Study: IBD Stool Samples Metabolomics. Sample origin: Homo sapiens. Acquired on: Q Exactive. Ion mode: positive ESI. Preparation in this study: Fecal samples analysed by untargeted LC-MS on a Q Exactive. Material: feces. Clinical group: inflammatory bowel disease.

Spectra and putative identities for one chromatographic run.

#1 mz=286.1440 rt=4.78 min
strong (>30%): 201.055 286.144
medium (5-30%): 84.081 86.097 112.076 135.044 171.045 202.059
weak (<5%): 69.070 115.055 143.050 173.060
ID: Neutral formula C17H19NO3 ([M+H]+); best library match Piperine, SMILES O=C(C=CC=Cc1ccc2c(c1)OCO2)N1CCCCC1.

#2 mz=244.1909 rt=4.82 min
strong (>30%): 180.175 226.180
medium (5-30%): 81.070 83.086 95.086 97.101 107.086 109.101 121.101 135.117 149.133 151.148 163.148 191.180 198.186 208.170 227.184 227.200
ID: Ion C13H26NO3+, likely [M+H]+ of C13H25NO3; structure open.
Ranked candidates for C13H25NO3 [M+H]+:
13-amino-13-oxotridecanoic acid, NC(=O)CCCCCCCCCCCC(=O)O (in silico), p=0.21
something else, p=0.79

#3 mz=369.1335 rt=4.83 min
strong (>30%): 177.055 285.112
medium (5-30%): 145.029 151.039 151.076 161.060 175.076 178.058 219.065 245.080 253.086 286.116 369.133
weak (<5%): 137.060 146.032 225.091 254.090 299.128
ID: [M+H]+, C21H20O6, COc1cc(C=CC(=O)CC(=O)C=Cc2ccc(O)c(OC)c2)ccc1O, curcumin [level 2] Ambiguous: COc1cc(C=CC(=O)C=C(O)C=Cc2ccc(O)c(OC)c2)ccc1O fits too.

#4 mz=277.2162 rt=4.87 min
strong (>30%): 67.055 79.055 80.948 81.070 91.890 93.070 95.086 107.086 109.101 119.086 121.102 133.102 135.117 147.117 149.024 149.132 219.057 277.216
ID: Ion formula C18H29O2+; adduct and structure open.

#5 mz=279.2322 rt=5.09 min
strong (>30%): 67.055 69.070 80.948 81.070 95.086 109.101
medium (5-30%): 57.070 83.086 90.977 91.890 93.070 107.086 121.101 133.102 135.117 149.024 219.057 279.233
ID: Ion formula C18H31O2+; adduct and structure open.

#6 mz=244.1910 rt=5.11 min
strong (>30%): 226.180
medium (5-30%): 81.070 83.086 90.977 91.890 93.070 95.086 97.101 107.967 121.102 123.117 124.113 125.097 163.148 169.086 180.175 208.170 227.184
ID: Ion C13H26NO3+, likely [M+H]+ of C13H25NO3; structure open.
Ranked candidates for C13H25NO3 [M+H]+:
13-amino-13-oxotridecanoic acid, NC(=O)CCCCCCCCCCCC(=O)O (in silico), p=0.21
something else, p=0.79

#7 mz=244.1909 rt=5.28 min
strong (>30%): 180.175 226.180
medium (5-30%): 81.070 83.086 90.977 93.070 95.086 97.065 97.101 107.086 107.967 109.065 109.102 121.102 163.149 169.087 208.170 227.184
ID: Ion C13H26NO3+, likely [M+H]+ of C13H25NO3; structure open.
Ranked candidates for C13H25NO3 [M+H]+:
13-amino-13-oxotridecanoic acid, NC(=O)CCCCCCCCCCCC(=O)O (in silico), p=0.13
N-Undecanoylglycine, CCCCCCCCCCC(=O)NCC(=O)O, p=0.05
something else, p=0.82

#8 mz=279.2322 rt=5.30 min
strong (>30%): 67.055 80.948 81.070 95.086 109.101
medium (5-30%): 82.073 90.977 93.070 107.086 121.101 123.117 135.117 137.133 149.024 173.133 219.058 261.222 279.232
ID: Ion formula C18H31O2+; adduct and structure open.

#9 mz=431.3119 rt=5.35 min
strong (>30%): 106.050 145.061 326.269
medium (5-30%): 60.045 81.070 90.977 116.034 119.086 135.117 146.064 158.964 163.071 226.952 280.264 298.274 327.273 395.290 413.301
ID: Ion C22H43N2O6+, likely [M+H]+ of C22H42N2O6; structure open. Likely class: Carboxylic acids and derivatives.
Ranked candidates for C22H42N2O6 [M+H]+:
N-3-hydroxy-13-methyl-hexadecanoyl glycyl-serine, CC(C)CCCCCCCCCCCC(O)CC(=O)NCC(=O)NC(CO)C(=O)O, p=0.30
CCCCCCCCCCCCCCC(O)CC(=O)NCC(=O)NC(CO)C(=O)O (in silico), p=0.03
CCCC(C)CCCCCCCCCC(O)CC(=O)NCC(=O)NC(CO)C(=O)O, p=0.03
something else, p=0.64

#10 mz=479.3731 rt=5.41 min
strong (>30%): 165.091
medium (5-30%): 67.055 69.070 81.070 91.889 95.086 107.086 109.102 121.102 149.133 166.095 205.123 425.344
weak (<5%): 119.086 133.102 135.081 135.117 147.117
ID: Ion C29H51O5+, likely [M+H]+ of C29H50O5; structure open.
Ranked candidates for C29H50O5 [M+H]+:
Cc1c(C)c2c(c(C)c1O)CCC(C)(CCCC(C)CCCC(C)(O)CCC(O)C(C)(C)O)O2, p=0.30
CCC(O)C(O)CCC(C)(O)CCCC(C)CCCC1(C)CCc2c(C)c(O)c(C)c(C)c2O1, p=0.07
Cc1c(C)c2c(c(C)c1O)CCC(C)(CCCC(CO)CCCC(CO)CCCC(C)CO)O2, p=0.05
something else, p=0.58

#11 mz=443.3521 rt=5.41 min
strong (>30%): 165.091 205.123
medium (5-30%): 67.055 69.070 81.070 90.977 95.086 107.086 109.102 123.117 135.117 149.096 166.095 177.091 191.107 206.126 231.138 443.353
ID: Ion formula C29H47O3+; adduct and structure open.
Ranked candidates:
13'-carboxy-alpha-tocopherol, Cc1c(C)c2c(c(C)c1O)CCC(C)(CCCC(C)CCCC(C)CCCC(C)C(=O)O)O2 as [M+H-H2O]+, p=0.09
CC(C=O)=CCCC(C)CCCC(C)CCCC1(C)CCc2c(C)c(O)c(C)c(C)c2O1 as [M+H]+ (in silico), p=0.03
something else, p=0.88

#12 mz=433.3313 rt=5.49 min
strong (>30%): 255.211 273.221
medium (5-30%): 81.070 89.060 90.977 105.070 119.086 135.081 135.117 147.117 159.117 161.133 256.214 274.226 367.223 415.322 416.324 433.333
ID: Ion formula C27H45O4+; adduct and structure open.

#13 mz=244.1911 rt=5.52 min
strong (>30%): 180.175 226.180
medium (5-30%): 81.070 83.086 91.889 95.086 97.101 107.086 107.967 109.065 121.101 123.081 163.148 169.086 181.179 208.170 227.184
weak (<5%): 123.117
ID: Ion C13H26NO3+, likely [M+H]+ of C13H25NO3; structure open.
Ranked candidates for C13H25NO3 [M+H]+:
13-amino-13-oxotridecanoic acid, NC(=O)CCCCCCCCCCCC(=O)O (in silico), p=0.21
something else, p=0.79

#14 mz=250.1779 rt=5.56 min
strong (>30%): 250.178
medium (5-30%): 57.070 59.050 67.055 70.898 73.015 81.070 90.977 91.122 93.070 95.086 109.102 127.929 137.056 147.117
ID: Ion formula C13H25NNaO2+; adduct and structure open. Another ion of the same compound would help confirm this.

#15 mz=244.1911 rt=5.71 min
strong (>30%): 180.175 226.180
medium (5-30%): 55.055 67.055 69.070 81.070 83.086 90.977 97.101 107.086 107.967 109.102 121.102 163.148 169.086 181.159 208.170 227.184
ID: Ion C13H26NO3+, likely [M+H]+ of C13H25NO3; structure open.
Ranked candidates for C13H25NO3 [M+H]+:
13-amino-13-oxotridecanoic acid, NC(=O)CCCCCCCCCCCC(=O)O (in silico), p=0.21
something else, p=0.79

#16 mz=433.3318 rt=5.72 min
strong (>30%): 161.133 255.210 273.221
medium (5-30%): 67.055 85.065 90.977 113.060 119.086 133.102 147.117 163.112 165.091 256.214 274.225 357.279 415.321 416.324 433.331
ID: Ion formula C27H45O4+; adduct and structure open.

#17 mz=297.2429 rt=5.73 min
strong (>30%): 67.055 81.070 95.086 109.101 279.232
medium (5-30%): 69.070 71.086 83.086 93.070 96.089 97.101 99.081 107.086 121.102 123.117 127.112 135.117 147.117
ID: Ion formula C18H33O3+; adduct and structure open.

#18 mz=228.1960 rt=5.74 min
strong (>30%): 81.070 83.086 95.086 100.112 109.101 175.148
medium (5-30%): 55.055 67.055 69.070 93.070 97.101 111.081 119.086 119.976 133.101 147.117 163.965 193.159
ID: Ion formula C13H26NO2+; adduct and structure open.

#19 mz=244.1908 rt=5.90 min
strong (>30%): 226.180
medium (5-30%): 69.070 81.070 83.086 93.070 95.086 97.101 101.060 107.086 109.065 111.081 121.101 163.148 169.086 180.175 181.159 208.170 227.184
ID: Ion C13H26NO3+, likely [M+H]+ of C13H25NO3; structure open.
Ranked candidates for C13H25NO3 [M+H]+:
13-amino-13-oxotridecanoic acid, NC(=O)CCCCCCCCCCCC(=O)O (in silico), p=0.21
something else, p=0.79

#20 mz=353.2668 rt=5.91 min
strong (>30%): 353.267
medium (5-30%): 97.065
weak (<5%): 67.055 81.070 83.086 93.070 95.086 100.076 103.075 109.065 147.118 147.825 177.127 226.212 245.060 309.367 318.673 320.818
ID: Ion C19H38NaO4+, likely [M+Na]+ of C19H38O4; structure open. Another ion of the same compound would help confirm this.

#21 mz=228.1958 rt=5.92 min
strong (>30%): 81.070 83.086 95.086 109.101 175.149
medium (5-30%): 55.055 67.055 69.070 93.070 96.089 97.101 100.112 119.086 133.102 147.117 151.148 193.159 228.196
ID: Ion formula C13H26NO2+; adduct and structure open.

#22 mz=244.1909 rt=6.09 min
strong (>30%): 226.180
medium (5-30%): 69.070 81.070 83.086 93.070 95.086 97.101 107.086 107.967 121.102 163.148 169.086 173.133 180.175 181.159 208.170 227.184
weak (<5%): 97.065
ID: Ion C13H26NO3+, likely [M+H]+ of C13H25NO3; structure open. Likely class: Fatty Acyls.
Ranked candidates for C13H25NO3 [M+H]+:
13-amino-13-oxotridecanoic acid, NC(=O)CCCCCCCCCCCC(=O)O (in silico), p=0.21
something else, p=0.79

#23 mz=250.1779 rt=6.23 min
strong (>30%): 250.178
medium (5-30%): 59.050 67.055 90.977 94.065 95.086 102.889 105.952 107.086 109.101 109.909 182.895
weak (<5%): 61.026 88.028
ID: Ion formula C13H25NNaO2+; adduct and structure open. Another ion of the same compound would help confirm this.

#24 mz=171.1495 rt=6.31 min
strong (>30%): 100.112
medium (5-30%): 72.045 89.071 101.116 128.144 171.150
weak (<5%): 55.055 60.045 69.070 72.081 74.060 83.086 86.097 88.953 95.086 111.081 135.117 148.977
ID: Ion C9H19N2O+, likely [M+H]+ of C9H18N2O; structure open.
Ranked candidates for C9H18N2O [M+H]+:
3-amino-N-cyclohexylpropanamide, NCCC(=O)NC1CCCCC1, p=0.04
1-Cyclohexyl-3-ethylurea, CCNC(=O)NC1CCCCC1, p=0.04
2-amino-N-cyclohexylpropanamide, CC(N)C(=O)NC1CCCCC1, p=0.03
something else, p=0.89

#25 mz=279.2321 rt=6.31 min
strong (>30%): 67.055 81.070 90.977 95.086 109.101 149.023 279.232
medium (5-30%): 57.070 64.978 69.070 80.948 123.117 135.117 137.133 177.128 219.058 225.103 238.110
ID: Ion formula C18H31O2+; adduct and structure open. Likely class: Fatty Acyls.

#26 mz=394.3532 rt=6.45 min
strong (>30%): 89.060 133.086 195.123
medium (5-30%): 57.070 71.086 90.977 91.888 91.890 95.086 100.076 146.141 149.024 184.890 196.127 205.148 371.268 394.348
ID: Ion C21H48NO5+, likely [M+NH4]+ of C21H44O5; structure open.
Ranked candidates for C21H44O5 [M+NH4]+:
2-[2-[2-(2-tridecoxyethoxy)ethoxy]ethoxy]ethanol, CCCCCCCCCCCCCOCCOCCOCCOCCO, p=0.13
2-[2-[2-(2-tridecan-7-yloxyethoxy)ethoxy]ethoxy]ethanol, CCCCCCC(CCCCCC)OCCOCCOCCOCCO, p=0.06
CCCCCCCCCCCC(C)OCCOCCOCCOCCO (in silico), p=0.04
something else, p=0.77

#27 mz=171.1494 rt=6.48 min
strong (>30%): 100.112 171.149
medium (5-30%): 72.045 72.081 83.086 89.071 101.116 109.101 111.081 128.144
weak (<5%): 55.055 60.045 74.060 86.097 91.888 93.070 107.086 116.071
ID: Ion C9H19N2O+, likely [M+H]+ of C9H18N2O; structure open.
Ranked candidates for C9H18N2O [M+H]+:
3-amino-N-cyclohexylpropanamide, NCCC(=O)NC1CCCCC1, p=0.04
1-Cyclohexyl-3-ethylurea, CCNC(=O)NC1CCCCC1, p=0.04
2-amino-N-cyclohexylpropanamide, CC(N)C(=O)NC1CCCCC1, p=0.03
something else, p=0.89

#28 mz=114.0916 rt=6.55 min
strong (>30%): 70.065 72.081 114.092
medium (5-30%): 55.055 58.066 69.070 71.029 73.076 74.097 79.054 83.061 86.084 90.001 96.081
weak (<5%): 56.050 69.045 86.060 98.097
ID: Ion formula C6H12NO+; adduct and structure open.

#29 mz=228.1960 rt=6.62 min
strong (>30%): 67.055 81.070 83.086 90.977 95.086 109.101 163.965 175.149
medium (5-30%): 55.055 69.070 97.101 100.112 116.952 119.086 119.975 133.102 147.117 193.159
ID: Ion formula C13H26NO2+; adduct and structure open.
